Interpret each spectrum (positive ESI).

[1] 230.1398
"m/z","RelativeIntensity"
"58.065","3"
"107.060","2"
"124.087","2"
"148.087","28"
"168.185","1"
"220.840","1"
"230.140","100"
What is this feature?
The ion is C12H16N5+. RT = 1458 s CE 40.
Annotated peaks: 230.140: precursor | 148.087: C8H10N3+ (loss of C4H6N2) | 124.087: C6H10N3+ (loss of C6H6N2) | 107.060: C6H7N2+ (loss of C6H9N3) | 58.065: C3H8N+ (loss of C9H8N4)

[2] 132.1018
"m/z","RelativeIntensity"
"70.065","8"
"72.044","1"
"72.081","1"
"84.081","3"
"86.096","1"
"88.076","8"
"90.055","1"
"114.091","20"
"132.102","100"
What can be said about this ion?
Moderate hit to 4-(2-Hydroxyethyl)morpholine, OCCN1CCOCC1; C6H13NO2 as [M+H]+. The formula is firmer than the structure. RT = 1459 s CE 40.
Annotated peaks: 132.102: precursor | 114.091: C6H12NO+ (loss of H2O) | 88.076: C4H10NO+ (loss of C2H4O) | 86.096: C5H12N+ (loss of CH2O2) | 84.081: C5H10N+ (loss of CH4O2) | 70.065: C4H8N+ (loss of C2H6O2)

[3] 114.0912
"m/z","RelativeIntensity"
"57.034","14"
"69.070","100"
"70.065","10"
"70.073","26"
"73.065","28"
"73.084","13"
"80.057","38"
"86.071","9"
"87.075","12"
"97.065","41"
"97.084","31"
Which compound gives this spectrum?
The ion is C6H12NO+. RT = 1459 s CE 40.
Annotated peaks: 97.065: C6H9O+ (loss of NH3) | 73.065: C4H9O+ (loss of C2H3N) | 70.065: C4H8N+ (loss of C2H4O) | 69.070: C5H9+ (loss of CH3NO) | 57.034: C3H5O+ (loss of C3H7N)

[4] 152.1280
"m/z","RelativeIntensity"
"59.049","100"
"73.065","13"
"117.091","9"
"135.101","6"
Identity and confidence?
Likely formula C6H14O3 ([M+NH4]+, ion C6H18NO3+). RT = 1460 s CE 40.
Annotated peaks: 135.101: C6H15O3+ (loss of NH3) | 117.091: C6H13O2+ (loss of H2O + NH3) | 73.065: C4H9O+ (loss of C2H9NO2) | 59.049: C3H7O+ (loss of C3H11NO2)

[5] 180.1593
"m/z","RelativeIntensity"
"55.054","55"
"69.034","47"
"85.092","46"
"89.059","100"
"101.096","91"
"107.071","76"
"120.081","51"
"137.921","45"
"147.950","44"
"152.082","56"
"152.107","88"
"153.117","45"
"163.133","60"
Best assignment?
The ion is C8H22NO3+. RT = 1460 s CE 40.
Annotated peaks: 163.133: C8H19O3+ (loss of NH3) | 107.071: C4H11O3+ (loss of C4H11N) | 101.096: C6H13O+ (loss of C2H9NO2) | 89.059: C4H9O2+ (loss of C4H13NO) | 69.034: C4H5O+ (loss of C4H17NO2) | 55.054: C4H7+ (loss of C4H15NO3)

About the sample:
MS platform: Thermo Q Exactive HF-X Orbitrap
Run details: method: data-dependent MS/MS, positive mode; run type: pooled QC; material: Brain; chromatography: HILIC; SeQuant ZIC- pHILIC (150 x 2.1mm,5um)
Dataset: Balancing brain metabolic states during sickness and recovery sleep
